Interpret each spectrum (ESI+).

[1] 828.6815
strong (>30%): 184.073
medium (5-30%): 647.497 [C36H72O7P+ (loss of C12H23N)] 771.494 828.688 [C48H95NO7P+ precursor]
weak (<5%): 146.982 164.010 185.077 186.082 648.495 [C35H71NO7P+ (loss of C13H24)] 649.510 765.572 772.494 785.564 826.660
Interpretation: ether phosphatidylcholine; PC O-40:2; C48H94NO7P; [M+H]+. Observed at 12.1 min.

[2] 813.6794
strong (>30%): 184.072
medium (5-30%): 146.984 [C4H4O4P+] 185.074 207.998 627.524 757.515 810.589
weak (<5%): 186.079 605.550 750.510 751.514 758.531 809.584 811.585
Interpretation: Ion C47H94N2O6P+, likely [M+H]+ of C47H93N2O6P; structure open. Likely class: Sphingolipids. Observed at 12.4 min.

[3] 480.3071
strong (>30%): 339.288 [C21H39O3+ (loss of C2H8NO4P)]
medium (5-30%): 86.095 91.054 [C7H7+] 95.085 [C7H11+] 109.101 [C8H13+] 111.117 [C8H15+] 121.103 123.116 [C9H15+] 243.926 333.181 [C16H30O5P+ (loss of C7H17NO2)] 337.277 340.284 [C20H38NO3+ (loss of C3H9O4P)] 388.999 442.325
Interpretation: LPE 18:1, C23H46NO7P, [M+H]+; lysophosphatidylethanolamine by its class-specific fragments. Observed at 13.3 min.

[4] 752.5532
strong (>30%): 184.073 361.273 709.378 711.382
medium (5-30%): 121.101 [C9H13+] 307.296 [C19H40NaO+] 362.279 611.539 [C39H72NaO3+ (loss of C2H8NO4P)] 613.553 [C39H74NaO3+ (loss of C2H6NO4P)] 707.497 [C39H73NaO7P+ (loss of C2H7N)] 710.380 712.381 750.534 752.545
Interpretation: Ion formula C41H80NNaO7P+; adduct and structure open. This ion alone may not settle the call. Observed at 12.0 min.

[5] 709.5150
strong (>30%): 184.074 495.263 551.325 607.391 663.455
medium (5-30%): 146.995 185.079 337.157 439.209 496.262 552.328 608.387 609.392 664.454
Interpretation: Unknown. Observed at 13.1 min.

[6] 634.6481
strong (>30%): 268.300 [C18H38N+] 616.635 [C42H82NO+ (loss of H2O)]
medium (5-30%): 265.101 269.299 286.310 [C18H40NO+] 349.344 [C24H45O+] 366.383 617.638
weak (<5%): 111.045 [C6H7O2+] 233.083 250.259 351.159 353.161 599.372
Interpretation: Ion formula C42H84NO2+; adduct and structure open. Observed at 13.0 min.

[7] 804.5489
strong (>30%): 184.072
medium (5-30%): 146.981 [C2H5NaO4P+] 185.074 621.485 622.488 625.511 745.471 [C41H71NaO8P+ (loss of C3H9N)] 746.477 [C40H70NNaO8P+ (loss of C4H10)] 749.500 804.548 [C44H80NNaO8P+ precursor]
weak (<5%): 599.499 603.533 800.644 802.666
Interpretation: Ion formula C44H80NNaO8P+; adduct and structure open. Likely class: Glycerophospholipids. Observed at 11.9 min.

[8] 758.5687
strong (>30%): 184.073
medium (5-30%): 138.055 [C7H8NO2+] 168.065 [C8H10NO3+] 186.077 204.087 [C8H14NO5+] 264.267 [C18H34N+] 274.092 292.103 366.138 520.507 [C34H66NO2+]
weak (<5%): 185.075 265.272 275.095 337.273 [C21H37O3+]
Interpretation: PC 34:2, C42H80NO8P, [M+H]+; phosphatidylcholine by its class-specific fragments. Observed at 13.4 min.

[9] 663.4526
strong (>30%): 439.201 [C26H32O4P+] 495.265 [C30H40O4P+ (loss of C12H24)] 496.269 551.326 [C34H48O4P+ (loss of C8H16)] 607.389 [C38H56O4P+ (loss of C4H8)]
medium (5-30%): 440.207 497.275 552.329 608.394 663.456 [C42H64O4P+ precursor]
weak (<5%): 383.141 [C22H24O4P+] 384.141 553.334 609.410
Interpretation: Neutral formula C42H63O4P ([M+H]+); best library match Tris(2,4-di-tert-butylphenyl)phosphate, SMILES CC(C)(C)c1ccc(OP(=O)(Oc2ccc(C(C)(C)C)cc2C(C)(C)C)Oc2ccc(C(C)(C)C)cc2C(C)(C)C)c(C(C)(C)C)c1. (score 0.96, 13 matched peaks) Possibly an in-source product of scan 5. Observed at 13.1 min.

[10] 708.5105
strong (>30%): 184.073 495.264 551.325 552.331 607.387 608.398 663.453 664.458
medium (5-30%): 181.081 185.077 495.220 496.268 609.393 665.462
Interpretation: No annotation. Observed at 13.1 min.

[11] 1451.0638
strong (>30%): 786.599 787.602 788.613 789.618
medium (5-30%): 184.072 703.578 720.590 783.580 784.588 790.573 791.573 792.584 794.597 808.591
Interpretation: Not annotated. Observed at 13.3 min.

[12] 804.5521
strong (>30%): 184.073
medium (5-30%): 146.981 603.533 [C39H71O4+] 621.483 625.517 745.476 [C43H70O8P+ (loss of C3H9N)] 749.504 [C43H74O8P+ (loss of C3H5N)] 804.544 [C46H79NO8P+ precursor]
weak (<5%): 86.098 185.076 622.487 746.477 802.575 802.665
Interpretation: [M+H]+ of PC 38:7, C46H78NO8P. Observed at 12.4 min.

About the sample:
Source: Homo sapiens
Mass spectrometer: maXis
Preparation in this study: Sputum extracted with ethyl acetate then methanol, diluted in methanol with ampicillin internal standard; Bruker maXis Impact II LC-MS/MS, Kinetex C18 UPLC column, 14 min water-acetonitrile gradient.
Sample: extract: ethyl acetate and methanol; clinical group: cystic fibrosis; method: Bruker maXis Impact II, C18 reversed-phase LC-MS/MS; material: sputum
Title: Longitudinal CF Sputum Samples
Tags: Cystic Fibrosis
